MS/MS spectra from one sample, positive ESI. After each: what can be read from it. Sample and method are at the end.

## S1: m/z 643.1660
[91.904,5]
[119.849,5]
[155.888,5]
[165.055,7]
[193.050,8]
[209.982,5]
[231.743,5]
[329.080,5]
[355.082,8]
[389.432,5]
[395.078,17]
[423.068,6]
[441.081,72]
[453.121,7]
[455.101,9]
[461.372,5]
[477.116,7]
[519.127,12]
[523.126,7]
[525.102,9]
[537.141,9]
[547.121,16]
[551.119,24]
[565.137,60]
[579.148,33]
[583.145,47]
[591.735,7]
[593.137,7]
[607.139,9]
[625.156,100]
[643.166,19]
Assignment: Main product ions: 625.156 C31H29O14+, 441.081 C22H17O10+. Ion C31H31O15+, likely [M+H]+ of C31H30O15; structure open. (p = 0.97). Eluted at 3.7 min.

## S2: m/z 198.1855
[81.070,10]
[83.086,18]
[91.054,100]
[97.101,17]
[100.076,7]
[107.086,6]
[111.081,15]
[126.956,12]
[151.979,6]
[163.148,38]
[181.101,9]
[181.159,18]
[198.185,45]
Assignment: Fragment formulas: 163.148 C12H19+, 91.054 C7H7+, 83.086 C6H11+. Ion formula C12H24NO+; adduct and structure open. (p = 0.99). Eluted at 3.7 min.

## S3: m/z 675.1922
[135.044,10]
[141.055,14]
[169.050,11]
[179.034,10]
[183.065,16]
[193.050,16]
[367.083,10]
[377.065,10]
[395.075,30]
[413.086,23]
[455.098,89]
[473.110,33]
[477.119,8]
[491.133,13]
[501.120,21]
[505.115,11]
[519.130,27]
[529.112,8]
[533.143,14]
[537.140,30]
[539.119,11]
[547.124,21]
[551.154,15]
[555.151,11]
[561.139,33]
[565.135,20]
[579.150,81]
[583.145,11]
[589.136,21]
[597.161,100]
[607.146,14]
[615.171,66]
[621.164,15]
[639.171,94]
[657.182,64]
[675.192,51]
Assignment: Fragments: 639.171 C32H31O14+, 597.161 C30H29O13+, 455.098 C23H19O10+. Ion C32H35O16+, likely [M+H]+ of C32H34O16; structure open. (p = 0.99). Eluted at 3.7 min.
Structure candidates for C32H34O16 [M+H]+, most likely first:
COC(=O)C1(C(O)C(C)CC(=O)O)CC(=O)c2c(ccc(-c3ccc(O)c4c3OC(C(=O)OC)(C(O)C(C)CC(=O)O)CC4=O)c2O)O1, p=0.12
COC(=O)C1(C(O)C(C)CC(=O)O)CC(=O)c2c(ccc(-c3ccc4c(c3O)C(=O)CC(C(=O)OC)(C(O)C(C)CC(=O)O)O4)c2O)O1, p=0.09
COC(=O)C12Oc3ccc(-c4ccc5c(c4O)C(=O)C4(O)C(O)CC(C)C(O)C4(C(=O)OC)O5)c(O)c3C(=O)C1(O)C(O)CC(C)C2O, p=0.06
something else, p=0.73

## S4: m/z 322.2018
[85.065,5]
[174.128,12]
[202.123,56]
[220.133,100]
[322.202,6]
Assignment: Fragments: 220.133 C13H18NO2+, 202.123 C13H16NO+, 174.128 C12H16N+. Ion C18H28NO4+, likely [M+H]+ of C18H27NO4; structure open. (p = 0.96). Eluted at 3.8 min.

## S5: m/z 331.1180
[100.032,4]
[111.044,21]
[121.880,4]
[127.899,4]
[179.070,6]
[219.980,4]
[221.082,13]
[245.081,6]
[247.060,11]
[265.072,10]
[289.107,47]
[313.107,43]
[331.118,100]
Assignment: Fragments: 313.107 C18H17O5+, 289.107 C16H17O5+. Ion C18H19O6+, likely [M+H]+ of C18H18O6; structure open. (p = 0.94). Eluted at 3.8 min.

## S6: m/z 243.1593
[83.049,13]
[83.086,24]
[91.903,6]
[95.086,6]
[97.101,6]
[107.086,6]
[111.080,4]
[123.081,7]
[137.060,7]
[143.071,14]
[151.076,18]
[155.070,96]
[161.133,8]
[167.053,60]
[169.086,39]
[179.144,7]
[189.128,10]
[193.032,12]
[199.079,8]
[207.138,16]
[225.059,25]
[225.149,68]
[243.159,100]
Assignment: Ion C13H23O4+, likely [M+H]+ of C13H22O4; structure open. (p = 0.96). Eluted at 4.0 min.

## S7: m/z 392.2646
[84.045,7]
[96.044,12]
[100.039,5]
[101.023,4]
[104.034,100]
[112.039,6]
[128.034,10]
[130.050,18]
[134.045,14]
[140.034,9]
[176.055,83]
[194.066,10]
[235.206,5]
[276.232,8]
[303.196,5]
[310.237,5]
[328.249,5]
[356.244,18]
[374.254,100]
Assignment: Fragment formulas: 374.254 C19H36NO6+, 356.244 C19H34NO5+, 176.055 C6H10NO5+, 104.034 C3H6NO3+. Ion C19H38NO7+, likely [M+H]+ of C19H37NO7; structure open. (p = 0.99). Eluted at 4.0 min.

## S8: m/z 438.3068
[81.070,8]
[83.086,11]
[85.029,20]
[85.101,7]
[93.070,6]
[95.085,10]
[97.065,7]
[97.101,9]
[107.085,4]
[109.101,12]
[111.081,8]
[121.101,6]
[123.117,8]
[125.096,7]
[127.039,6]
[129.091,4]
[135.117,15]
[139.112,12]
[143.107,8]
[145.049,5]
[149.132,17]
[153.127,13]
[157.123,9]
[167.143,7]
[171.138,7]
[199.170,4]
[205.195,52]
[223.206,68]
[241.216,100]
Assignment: Peaks explained: 241.216 C15H29O2+, 223.206 C15H27O+, 205.195 C15H25+, 149.132 C11H17+, 135.117 C10H15+, 85.029 C4H5O2+. Ion C21H44NO8+, likely [M+NH4]+ of C21H40O8; structure open. (p = 0.99). Eluted at 4.0 min.

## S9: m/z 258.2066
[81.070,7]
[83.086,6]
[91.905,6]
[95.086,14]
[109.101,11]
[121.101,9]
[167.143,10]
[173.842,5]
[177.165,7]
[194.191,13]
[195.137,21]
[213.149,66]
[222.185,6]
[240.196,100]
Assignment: Assigned ions: 240.196 C14H26NO2+, 213.149 C12H21O3+. Ion C14H28NO3+, likely [M+H]+ of C14H27NO3; structure open. (p = 0.70). Eluted at 4.0 min.
Structure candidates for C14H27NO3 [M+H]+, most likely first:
12-(dimethylamino)-12-oxododecanoic acid, CN(C)C(=O)CCCCCCCCCCC(=O)O, p=0.19
12-(ethylamino)-12-oxododecanoic acid, CCNC(=O)CCCCCCCCCCC(=O)O, p=0.07
N-Lauroylglycine, CCCCCCCCCCCC(=O)NCC(=O)O, p=0.04
something else, p=0.70

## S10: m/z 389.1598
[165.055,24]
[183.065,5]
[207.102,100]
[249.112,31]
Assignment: Assigned ions: 249.112 C14H17O4+, 207.102 C12H15O3+, 183.065 C9H11O4+, 165.055 C9H9O3+. Ion C21H25O7+, likely [M+H]+ of C21H24O7; structure open. (p = 0.96). Eluted at 4.1 min.

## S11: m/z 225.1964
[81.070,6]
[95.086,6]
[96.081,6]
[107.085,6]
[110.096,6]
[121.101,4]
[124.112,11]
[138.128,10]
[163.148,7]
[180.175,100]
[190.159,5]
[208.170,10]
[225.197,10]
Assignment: Main product ions: 208.170 C13H22NO+, 180.175 C12H22N+, 124.112 C8H14N+. Ion C13H25N2O+, likely [M+H]+ of C13H24N2O; structure open. (p = 0.73). Eluted at 4.1 min.

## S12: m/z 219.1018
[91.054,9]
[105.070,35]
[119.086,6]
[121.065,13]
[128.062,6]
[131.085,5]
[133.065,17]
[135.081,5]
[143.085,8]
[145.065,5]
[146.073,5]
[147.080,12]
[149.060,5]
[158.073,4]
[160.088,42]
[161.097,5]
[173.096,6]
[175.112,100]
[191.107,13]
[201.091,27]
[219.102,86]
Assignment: Peaks explained: 201.091 C13H13O2+, 175.112 C12H15O+, 105.070 C8H9+. Ion formula C13H15O3+; adduct and structure open. (p = 1.00). Eluted at 4.2 min.

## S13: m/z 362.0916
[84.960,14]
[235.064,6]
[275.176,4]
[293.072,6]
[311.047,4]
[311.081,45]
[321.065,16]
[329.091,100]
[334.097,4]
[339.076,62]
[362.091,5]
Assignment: No annotation. Eluted at 4.2 min.

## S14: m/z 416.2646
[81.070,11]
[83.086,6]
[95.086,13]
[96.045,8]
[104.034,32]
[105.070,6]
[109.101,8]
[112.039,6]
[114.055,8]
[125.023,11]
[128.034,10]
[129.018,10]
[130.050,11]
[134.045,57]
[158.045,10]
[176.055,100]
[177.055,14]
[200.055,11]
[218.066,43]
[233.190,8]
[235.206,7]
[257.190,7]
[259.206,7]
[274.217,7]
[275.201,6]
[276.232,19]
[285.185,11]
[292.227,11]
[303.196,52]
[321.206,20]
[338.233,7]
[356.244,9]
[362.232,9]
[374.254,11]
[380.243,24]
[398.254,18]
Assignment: Peaks explained: 380.243 C21H34NO5+, 303.196 C19H27O3+, 218.066 C8H12NO6+, 176.055 C6H10NO5+, 134.045 C4H8NO4+, 104.034 C3H6NO3+. Ion formula C21H38NO7+; adduct and structure open. (p = 0.99). Eluted at 4.3 min.

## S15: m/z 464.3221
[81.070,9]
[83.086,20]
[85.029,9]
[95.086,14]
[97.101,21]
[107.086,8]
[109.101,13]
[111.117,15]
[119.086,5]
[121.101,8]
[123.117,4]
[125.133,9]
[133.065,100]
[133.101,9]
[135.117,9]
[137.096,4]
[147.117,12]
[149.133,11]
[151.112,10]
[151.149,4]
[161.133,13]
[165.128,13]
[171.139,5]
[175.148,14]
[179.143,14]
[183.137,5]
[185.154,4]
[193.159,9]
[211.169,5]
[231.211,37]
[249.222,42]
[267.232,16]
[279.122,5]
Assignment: Ion C23H46NO8+, likely [M+NH4]+ of C23H42O8; structure open. (p = 0.98). Eluted at 4.3 min.

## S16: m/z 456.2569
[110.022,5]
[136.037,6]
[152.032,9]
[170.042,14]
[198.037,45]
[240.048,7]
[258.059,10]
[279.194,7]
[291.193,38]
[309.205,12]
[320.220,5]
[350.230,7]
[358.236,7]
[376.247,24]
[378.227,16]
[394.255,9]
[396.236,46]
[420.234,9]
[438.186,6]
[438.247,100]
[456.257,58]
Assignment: Fragments: 438.247 C21H37NNaO7+, 396.236 C19H35NNaO6+, 291.193 C16H28NaO3+, 198.037 C6H9NNaO5+. Ion C21H39NNaO8+, likely [M+Na]+ of C21H39NO8; structure open. (p = 0.99). Eluted at 4.3 min.

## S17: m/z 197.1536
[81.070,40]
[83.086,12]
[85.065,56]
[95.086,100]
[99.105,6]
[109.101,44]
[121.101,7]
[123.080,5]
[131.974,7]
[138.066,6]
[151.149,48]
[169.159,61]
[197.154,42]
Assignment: Ion formula C12H21O2+; adduct and structure open. (p = 1.00). Eluted at 4.3 min.

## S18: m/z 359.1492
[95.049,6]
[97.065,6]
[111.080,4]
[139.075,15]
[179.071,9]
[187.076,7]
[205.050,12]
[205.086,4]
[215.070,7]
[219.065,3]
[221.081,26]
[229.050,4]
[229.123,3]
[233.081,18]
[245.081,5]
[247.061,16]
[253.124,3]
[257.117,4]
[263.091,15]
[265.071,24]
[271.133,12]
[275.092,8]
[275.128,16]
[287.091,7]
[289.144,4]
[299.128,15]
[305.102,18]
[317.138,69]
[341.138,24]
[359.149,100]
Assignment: Fragments: 341.138 C20H21O5+, 317.138 C18H21O5+, 265.071 C13H13O6+, 221.081 C12H13O4+. Ion formula C20H23O6+; adduct and structure open. (p = 1.00). Eluted at 4.4 min.

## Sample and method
Organism or sample type: Bacillus subtilis
Acquired on: Q Exactive
Dataset: Bacillus-Fungus interaction IV
Repository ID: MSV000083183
